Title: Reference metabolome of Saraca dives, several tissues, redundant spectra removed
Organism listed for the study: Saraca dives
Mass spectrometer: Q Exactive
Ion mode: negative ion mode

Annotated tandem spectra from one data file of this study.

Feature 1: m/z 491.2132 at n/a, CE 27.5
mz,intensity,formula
491.2129,100,C22H35O12- precursor
59.0138,33,C2H3O2-
85.0295,29,C4H5O2-
75.0087,29,C2H3O3-
113.0245,28,C5H5O3-
71.0138,27,C3H3O2-
89.0245,11,C3H5O3-
61.9883,11,
87.0088,10,C3H3O3-
99.0087,9,C4H3O3-
101.0244,8,C4H5O3-
72.9930,6,C2HO3-
88.9881,5,C2HO4-
57.0344,4,C3H5O-
175.0245,4,C6H7O6-
119.0348,4,C4H7O4-
95.0138,3,C5H3O2-
83.0136,3,C4H3O2-
131.0353,3,C5H7O4-
431.2284,3,
115.0033,2,C4H3O4-
73.0293,2,C3H5O2-
Which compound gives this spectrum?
Composition C22H35O12-; not identified further. Estimated probability 1.00.

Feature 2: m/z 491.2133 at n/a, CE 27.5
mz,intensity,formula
491.2128,100,C22H35O12- precursor
59.0138,33,C2H3O2-
71.0138,32,C3H3O2-
75.0087,32,C2H3O3-
85.0295,30,C4H5O2-
113.0245,27,C5H5O3-
89.0244,13,C3H5O3-
61.9882,11,
99.0088,10,C4H3O3-
101.0244,10,C4H5O3-
431.2288,9,
87.0088,8,C3H3O3-
57.0345,6,C3H5O-
72.9931,5,C2HO3-
73.0294,4,C3H5O2-
115.0038,4,C4H3O4-
95.0139,3,C5H3O2-
175.0250,3,C6H7O6-
119.0348,3,C4H7O4-
83.0138,3,C4H3O2-
125.0240,2,C6H5O3-
149.0453,2,C5H9O5-
Identity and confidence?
Composition C22H35O12-; not identified further. Estimated probability 1.00.

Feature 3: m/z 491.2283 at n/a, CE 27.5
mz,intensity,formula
491.2285,100,C26H35O9- precursor
137.0244,85,C7H5O3-
93.0346,32,C6H5O-
71.0138,9,C3H3O2-
101.0245,9,C4H5O3-
59.0138,8,C2H3O2-
85.0295,6,C4H5O2-
113.0244,4,C5H5O3-
89.0245,3,
73.0294,3,
95.0137,2,
138.0279,2,
136.0166,2,
61.9883,2,
What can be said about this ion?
Likely formula C26H36O9 ([M-H]-, ion C26H35O9-). Estimated probability 0.98.

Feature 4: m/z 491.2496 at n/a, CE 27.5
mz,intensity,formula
59.0138,100,C2H3O2-
161.0455,47,C6H9O5-
71.0138,40,C3H3O2-
135.0453,32,
101.0244,25,C4H5O3-
113.0245,20,C5H5O3-
269.1755,17,C15H25O4-
85.0295,17,C4H5O2-
199.1338,15,
311.0771,14,
73.0295,12,C3H5O2-
179.0347,12,
181.1234,11,
431.2288,7,C21H35O9- loss of C2H4O2
251.1644,6,
89.0245,6,C3H5O3-
137.0972,6,
57.0344,5,
87.0450,5,
99.0089,5,C4H3O3-
83.0139,5,C4H3O2-
167.0352,5,
What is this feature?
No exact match. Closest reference: a known compound, CC(O)C=CC1C(C)C(OC2OC(CO)C(O)C(O)C2O)C(O)CC1(C)C ([M+CH3COO]- 449.2392), shifted by +42.0106 (+C2H2O). That gives C21H36O9 ([M+CH3COO]-). The link is tentative.

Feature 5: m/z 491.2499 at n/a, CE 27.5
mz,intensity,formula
59.0138,100,C2H3O2-
71.0138,78,C3H3O2-
269.1756,65,C15H25O4-
101.0244,60,C4H5O3-
61.9883,60,
85.0295,43,C4H5O2-
87.0451,28,C4H7O2-
73.0294,27,C3H5O2-
113.0245,25,C5H5O3-
89.0244,24,C3H5O3-
125.0243,23,C6H5O3-
163.0612,20,C6H11O5-
103.0403,19,C4H7O3-
161.0454,17,C6H9O5-
75.0088,17,C2H3O3-
83.0138,14,C4H3O2-
219.0874,14,C9H15O6-
99.0089,13,C4H3O3-
119.0353,12,C4H7O4-
345.1918,10,C17H29O7-
137.0243,10,C7H5O3-
370.1372,9,
Best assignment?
Composition C23H39O11-; not identified further. Estimated probability 1.00.

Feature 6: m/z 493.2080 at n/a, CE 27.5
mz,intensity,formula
59.0138,100,C2H3O2-
127.0401,21,C6H7O3-
155.0350,17,C7H7O4-
61.9883,13,
169.0141,13,C7H5O5-
199.0247,13,C8H7O6-
125.0245,11,C6H5O3-
313.0564,10,C13H13O9-
111.0451,9,C6H7O2-
217.0351,9,C8H9O7-
71.0138,6,C3H3O2-
83.0502,6,C5H7O-
89.0244,6,C3H5O3-
101.0244,5,C4H5O3-
433.2448,5,
72.9931,4,
88.9878,4,
119.0351,3,
113.0248,3,
81.0346,3,
235.0462,3,
85.0295,2,
Annotation?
Composition C25H33O10-; not identified further. Estimated probability 0.95.

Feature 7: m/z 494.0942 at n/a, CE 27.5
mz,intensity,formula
61.9883,100,
431.0980,18,
284.0327,10,C15H8O6-•
255.0299,9,
285.0401,9,C15H9O6-
227.0346,5,C13H7O4-
What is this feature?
Formula only (level 4): ion C21H20NO13-; adduct uncertain.

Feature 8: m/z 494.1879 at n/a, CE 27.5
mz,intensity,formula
61.9883,100,
59.0138,37,C2H3O2-
101.0246,9,C4H5O3-
71.0139,8,C3H3O2-
345.1918,7,C17H29O7-
89.0243,5,C3H5O3-
161.0458,5,C6H9O5-
73.0293,4,C3H5O2-
85.0294,4,
387.2024,4,
113.0246,3,
83.0138,2,
119.0348,2,
125.0243,2,
327.1821,2,
179.0555,2,
Best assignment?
Precursor ion composition C20H32NO13-; no structure assigned.
